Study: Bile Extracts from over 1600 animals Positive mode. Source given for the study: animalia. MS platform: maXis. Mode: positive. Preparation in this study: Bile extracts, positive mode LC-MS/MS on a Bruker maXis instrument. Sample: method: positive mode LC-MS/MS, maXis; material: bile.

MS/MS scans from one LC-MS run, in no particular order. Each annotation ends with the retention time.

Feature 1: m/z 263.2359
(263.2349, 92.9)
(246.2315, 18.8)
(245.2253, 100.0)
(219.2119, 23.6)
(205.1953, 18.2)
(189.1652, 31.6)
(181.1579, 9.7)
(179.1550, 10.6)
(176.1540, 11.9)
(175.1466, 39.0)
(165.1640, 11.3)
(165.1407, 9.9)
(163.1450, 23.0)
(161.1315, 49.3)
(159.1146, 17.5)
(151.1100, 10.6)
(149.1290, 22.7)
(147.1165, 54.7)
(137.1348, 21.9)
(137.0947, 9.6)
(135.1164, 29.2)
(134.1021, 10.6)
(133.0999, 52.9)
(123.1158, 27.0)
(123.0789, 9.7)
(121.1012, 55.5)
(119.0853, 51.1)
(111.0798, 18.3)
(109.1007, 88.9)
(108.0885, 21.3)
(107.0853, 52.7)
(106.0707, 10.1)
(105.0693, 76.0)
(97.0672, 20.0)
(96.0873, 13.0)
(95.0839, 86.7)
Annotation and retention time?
Ion formula C18H31O+; adduct and structure open. Likely class: Fatty Acyls. Observed at 7.3 min.
Peak assignments: 105.0693 C8H9+; 107.0853 C8H11+; 109.1007 C8H13+; 111.0798 C7H11O+; 119.0853 C9H11+; 121.1012 C9H13+; 123.0789 C8H11O+; 123.1158 C9H15+; 133.0999 C10H13+; 135.1164 C10H15+; 137.0947 C9H13O+; 147.1165 C11H15+; 161.1315 C12H17+; 165.1640 C12H21+ loss of C6H10O; 175.1466 C13H19+ loss of C5H12O; 181.1579 C12H21O+ loss of C6H10; 205.1953 C15H25+ loss of C3H6O; 219.2119 C16H27+ loss of C2H4O; 245.2253 C18H29+ loss of H2O; 263.2349 precursor

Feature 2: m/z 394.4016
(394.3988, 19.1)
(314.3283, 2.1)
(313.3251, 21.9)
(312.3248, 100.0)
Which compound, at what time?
Ion C26H52NO+, likely [M+H]+ of C26H51NO; structure open. Likely class: Fatty Acyls. Observed at 9.0 min.
Possible structures for C26H51NO [M+H]+ (probability): CCCCCCCCCCCCCCCCCCCC(=O)NC1CCCCC1 (in silico) (17%); something else (83%)
Peak assignments: 312.3248 C20H42NO+ loss of C6H10

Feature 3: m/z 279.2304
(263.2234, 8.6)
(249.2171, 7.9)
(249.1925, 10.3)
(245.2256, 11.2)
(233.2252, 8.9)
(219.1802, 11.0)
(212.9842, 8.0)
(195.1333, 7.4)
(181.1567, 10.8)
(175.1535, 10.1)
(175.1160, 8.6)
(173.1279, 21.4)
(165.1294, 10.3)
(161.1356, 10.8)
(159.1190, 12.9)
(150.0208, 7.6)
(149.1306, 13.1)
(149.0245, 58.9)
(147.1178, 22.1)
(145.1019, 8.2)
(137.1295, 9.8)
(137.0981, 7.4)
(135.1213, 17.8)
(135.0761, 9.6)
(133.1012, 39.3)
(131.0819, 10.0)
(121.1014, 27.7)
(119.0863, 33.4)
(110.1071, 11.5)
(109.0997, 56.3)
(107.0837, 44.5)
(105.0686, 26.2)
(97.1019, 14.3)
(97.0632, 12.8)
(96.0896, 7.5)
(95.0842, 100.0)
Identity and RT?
Ion formula C18H31O2+; adduct and structure open. Observed at 6.8 min.
Peak assignments: 95.0842 C7H11+; 97.0632 C6H9O+; 97.1019 C7H13+; 105.0686 C8H9+; 109.0997 C8H13+; 119.0863 C9H11+; 121.1014 C9H13+; 133.1012 C10H13+; 145.1019 C11H13+; 147.1178 C11H15+; 233.2252 C17H29+ loss of CH2O2

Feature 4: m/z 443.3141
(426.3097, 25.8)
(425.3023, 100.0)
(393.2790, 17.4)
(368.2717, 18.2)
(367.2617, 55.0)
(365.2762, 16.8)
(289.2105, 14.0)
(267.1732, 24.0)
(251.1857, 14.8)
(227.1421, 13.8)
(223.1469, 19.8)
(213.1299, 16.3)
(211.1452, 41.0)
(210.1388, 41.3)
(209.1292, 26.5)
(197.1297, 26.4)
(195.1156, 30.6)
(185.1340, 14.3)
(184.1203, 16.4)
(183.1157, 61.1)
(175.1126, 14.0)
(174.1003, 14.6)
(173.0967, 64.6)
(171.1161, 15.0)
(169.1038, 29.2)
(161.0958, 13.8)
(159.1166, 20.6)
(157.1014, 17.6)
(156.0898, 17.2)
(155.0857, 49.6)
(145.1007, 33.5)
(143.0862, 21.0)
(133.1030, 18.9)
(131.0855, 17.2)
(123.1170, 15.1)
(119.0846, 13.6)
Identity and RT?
Ion formula C28H43O4+; adduct and structure open. Observed at 6.9 min.
Peak assignments: 119.0846 C9H11+; 123.1170 C9H15+; 131.0855 C10H11+; 143.0862 C11H11+; 145.1007 C11H13+; 155.0857 C12H11+; 157.1014 C12H13+; 159.1166 C12H15+; 161.0958 C11H13O+; 171.1161 C13H15+; 173.0967 C12H13O+; 175.1126 C12H15O+; 183.1157 C14H15+; 195.1156 C15H15+; 223.1469 C17H19+; 227.1421 C16H19O+; 267.1732 C19H23O+; 367.2617 C25H35O2+ loss of C3H8O2; 393.2790 C27H37O2+ loss of CH6O2; 425.3023 C28H41O3+ loss of H2O

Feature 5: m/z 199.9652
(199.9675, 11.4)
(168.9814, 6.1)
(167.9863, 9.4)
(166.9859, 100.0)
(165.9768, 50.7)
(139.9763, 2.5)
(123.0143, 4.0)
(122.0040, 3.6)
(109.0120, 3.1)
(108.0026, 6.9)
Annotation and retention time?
Ion C7H6NS3+, likely [M+H]+ of C7H5NS3; structure open. Observed at 8.4 min.
Possible structures for C7H5NS3 [M+H]+ (probability): 2-(disulfanyl)-1,3-benzothiazole, SSc1nc2ccccc2s1 (38%); something else (62%)
Peak assignments: 165.9768 C7H4NS2+ loss of H2S; 199.9675 precursor

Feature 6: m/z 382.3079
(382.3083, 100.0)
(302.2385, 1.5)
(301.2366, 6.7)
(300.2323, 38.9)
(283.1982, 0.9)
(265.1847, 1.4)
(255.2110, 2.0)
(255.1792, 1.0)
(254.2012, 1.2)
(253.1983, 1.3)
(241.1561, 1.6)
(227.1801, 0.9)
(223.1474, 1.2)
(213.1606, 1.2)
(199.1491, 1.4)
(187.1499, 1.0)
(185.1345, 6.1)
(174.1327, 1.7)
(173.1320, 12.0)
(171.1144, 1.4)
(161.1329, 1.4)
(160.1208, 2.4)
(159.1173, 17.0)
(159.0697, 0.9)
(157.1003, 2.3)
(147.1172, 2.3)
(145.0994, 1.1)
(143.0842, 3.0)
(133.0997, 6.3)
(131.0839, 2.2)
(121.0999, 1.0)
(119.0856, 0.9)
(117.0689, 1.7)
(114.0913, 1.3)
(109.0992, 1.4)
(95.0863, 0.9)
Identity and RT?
Ion C26H40NO+, likely [M+H]+ of C26H39NO; structure open. Likely class: Prenol lipids. Observed at 7.4 min.
Possible structures for C26H39NO [M+H]+ (probability): CC(C)c1ccc2c(c1)CCC1C(C)(C(=O)NC3CCCCC3)CCCC21C (48%); C=C1CC23CCC4C(C)(C(=O)NC5CCCCC5)CCCC4(C)C2=CCC1C3 (12%); something else (40%)
Peak assignments: 117.0689 C9H9+; 131.0839 C10H11+; 133.0997 C10H13+; 143.0842 C11H11+; 147.1172 C11H15+; 157.1003 C12H13+; 159.1173 C12H15+; 173.1320 C13H17+; 255.2110 C19H27+; 300.2323 C20H30NO+ loss of C6H10; 382.3083 precursor

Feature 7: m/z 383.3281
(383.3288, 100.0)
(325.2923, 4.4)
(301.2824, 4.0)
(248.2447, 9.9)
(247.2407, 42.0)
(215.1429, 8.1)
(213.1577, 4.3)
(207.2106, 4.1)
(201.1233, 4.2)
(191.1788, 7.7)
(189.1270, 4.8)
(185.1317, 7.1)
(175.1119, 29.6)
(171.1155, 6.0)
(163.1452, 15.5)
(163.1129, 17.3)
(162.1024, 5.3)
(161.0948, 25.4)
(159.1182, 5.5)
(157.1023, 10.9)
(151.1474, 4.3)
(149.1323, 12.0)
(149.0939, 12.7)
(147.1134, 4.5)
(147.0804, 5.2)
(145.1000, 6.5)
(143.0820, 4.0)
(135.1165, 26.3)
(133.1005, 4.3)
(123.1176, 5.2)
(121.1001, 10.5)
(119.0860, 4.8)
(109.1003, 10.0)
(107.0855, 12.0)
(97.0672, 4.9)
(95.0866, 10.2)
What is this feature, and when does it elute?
Level 2: C27H42O | [M+H]+ | CC(C)CCCC(C)C1CCC2C3=CC=C4CC(=O)CCC4(C)C3CCC21C Isomers are not excluded. Observed at 9.1 min.
Peak assignments: 95.0866 C7H11+; 107.0855 C8H11+; 109.1003 C8H13+; 119.0860 C9H11+; 121.1001 C9H13+; 123.1176 C9H15+; 133.1005 C10H13+; 135.1165 C10H15+; 145.1000 C11H13+; 147.0804 C10H11O+; 149.1323 C11H17+; 151.1474 C11H19+; 157.1023 C12H13+; 161.0948 C11H13O+; 163.1129 C11H15O+; 171.1155 C13H15+; 175.1119 C12H15O+; 185.1317 C14H17+; 189.1270 C13H17O+; 191.1788 C14H23+; 215.1429 C15H19O+; 247.2407 C18H31+; 383.3288 precursor

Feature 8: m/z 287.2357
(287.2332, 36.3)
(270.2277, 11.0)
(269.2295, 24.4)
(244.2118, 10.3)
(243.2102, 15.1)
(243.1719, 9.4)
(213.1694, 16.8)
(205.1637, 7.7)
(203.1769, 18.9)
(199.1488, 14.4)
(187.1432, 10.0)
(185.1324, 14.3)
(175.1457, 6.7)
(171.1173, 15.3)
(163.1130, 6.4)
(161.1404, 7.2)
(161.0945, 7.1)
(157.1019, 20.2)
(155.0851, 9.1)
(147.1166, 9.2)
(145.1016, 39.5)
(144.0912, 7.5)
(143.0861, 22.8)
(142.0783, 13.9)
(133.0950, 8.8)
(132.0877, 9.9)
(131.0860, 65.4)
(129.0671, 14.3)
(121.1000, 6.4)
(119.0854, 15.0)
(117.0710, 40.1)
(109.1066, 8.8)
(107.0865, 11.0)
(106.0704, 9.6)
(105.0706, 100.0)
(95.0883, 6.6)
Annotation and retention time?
Ion formula C20H31O+; adduct and structure open. Observed at 7.2 min.
Peak assignments: 105.0706 C8H9+; 107.0865 C8H11+; 117.0710 C9H9+; 119.0854 C9H11+; 121.1000 C9H13+; 131.0860 C10H11+; 143.0861 C11H11+; 145.1016 C11H13+; 147.1166 C11H15+; 155.0851 C12H11+; 157.1019 C12H13+; 161.0945 C11H13O+; 171.1173 C13H15+; 185.1324 C14H17+; 199.1488 C15H19+ loss of C5H12O; 243.1719 C17H23O+ loss of C3H8; 243.2102 C18H27+ loss of C2H4O; 287.2332 precursor

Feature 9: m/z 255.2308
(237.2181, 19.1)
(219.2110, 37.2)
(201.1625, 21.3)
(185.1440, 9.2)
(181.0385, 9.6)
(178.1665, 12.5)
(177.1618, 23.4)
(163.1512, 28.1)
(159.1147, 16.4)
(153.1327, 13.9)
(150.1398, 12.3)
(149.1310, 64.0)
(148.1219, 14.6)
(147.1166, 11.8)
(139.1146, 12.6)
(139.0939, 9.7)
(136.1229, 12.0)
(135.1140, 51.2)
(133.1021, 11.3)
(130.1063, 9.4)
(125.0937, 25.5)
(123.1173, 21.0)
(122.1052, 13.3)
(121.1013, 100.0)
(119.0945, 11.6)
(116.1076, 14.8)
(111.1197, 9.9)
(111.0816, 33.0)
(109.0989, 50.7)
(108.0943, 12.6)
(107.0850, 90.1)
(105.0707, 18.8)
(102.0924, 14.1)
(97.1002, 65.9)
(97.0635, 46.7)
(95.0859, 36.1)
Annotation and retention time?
Ion formula C16H31O2+; adduct and structure open. Observed at 7.1 min.
Peak assignments: 95.0859 C7H11+; 97.0635 C6H9O+; 97.1002 C7H13+; 105.0707 C8H9+; 107.0850 C8H11+; 111.0816 C7H11O+; 121.1013 C9H13+; 123.1173 C9H15+; 133.1021 C10H13+; 219.2110 C16H27+ loss of 2 H2O

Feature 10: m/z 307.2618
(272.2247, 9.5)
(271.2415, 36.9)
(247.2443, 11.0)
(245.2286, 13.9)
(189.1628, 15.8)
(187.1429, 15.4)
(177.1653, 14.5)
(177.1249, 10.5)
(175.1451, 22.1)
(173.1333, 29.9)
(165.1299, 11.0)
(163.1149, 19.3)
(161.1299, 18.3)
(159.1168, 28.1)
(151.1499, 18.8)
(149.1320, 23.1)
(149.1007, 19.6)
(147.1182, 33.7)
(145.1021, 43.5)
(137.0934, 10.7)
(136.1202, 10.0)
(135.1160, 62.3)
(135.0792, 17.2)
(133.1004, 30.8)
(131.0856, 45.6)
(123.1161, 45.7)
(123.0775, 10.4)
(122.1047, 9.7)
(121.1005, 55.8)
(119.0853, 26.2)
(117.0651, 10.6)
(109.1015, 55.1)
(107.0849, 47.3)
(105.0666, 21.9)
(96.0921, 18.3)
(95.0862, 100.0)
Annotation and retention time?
Ion formula C20H35O2+; adduct and structure open. Observed at 7.5 min.
Peak assignments: 95.0862 C7H11+; 107.0849 C8H11+; 109.1015 C8H13+; 119.0853 C9H11+; 121.1005 C9H13+; 123.1161 C9H15+; 131.0856 C10H11+; 133.1004 C10H13+; 135.0792 C9H11O+; 135.1160 C10H15+; 145.1021 C11H13+; 149.1320 C11H17+; 159.1168 C12H15+; 189.1628 C14H21+; 271.2415 C20H31+ loss of 2 H2O
